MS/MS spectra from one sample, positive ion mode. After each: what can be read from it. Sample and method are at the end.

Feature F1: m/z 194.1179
[91.054: 0.352 <C7H7+>, 107.049: 0.074 <C7H7O+>, 109.065: 0.082 <C7H9O+>, 110.069: 0.039, 118.064: 0.051, 119.049: 1.000 <C8H7O+>, 120.050: 0.113, 135.044: 0.156 <C8H7O2+>, 192.136: 0.087]
Result: The ion is C11H16NO2+. Class: Benzene and substituted derivatives. (p = 1.00). It comes off at 283 s.

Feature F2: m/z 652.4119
[89.059: 0.362 <C4H9O2+>, 133.085: 1.000 <C6H13O3+>, 134.090: 0.110, 175.099: 0.061, 177.089: 0.085, 177.114: 0.534 <C11H15NO+•>, 221.137: 0.106, 265.160: 0.065, 591.363: 0.081, 635.387: 0.274 <C28H59O15+>, 636.389: 0.145, 652.416: 0.333 <C28H62NO15+ (precursor)>]
Result: The ion is C28H62NO15+. Class: Organooxygen compounds. (p = 1.00). It comes off at 209 s.

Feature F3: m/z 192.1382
[91.054: 0.335 <C7H7+>, 107.054: 0.051, 109.065: 0.141 <C7H9O+>, 119.050: 1.000 <C8H7O+>, 120.058: 0.089, 135.045: 0.096, 192.135: 0.077]
Result: The ion is C12H18NO+. Class: Benzene and substituted derivatives. (p = 1.00). It comes off at 284 s.

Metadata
Sample origin: Leptospira
Instrument: maXis
Run details: strain: V10; method: C18 LC-MS/MS positive mode, maXis; medium: medium with vitamin B12
Project: Leptospira-media-test
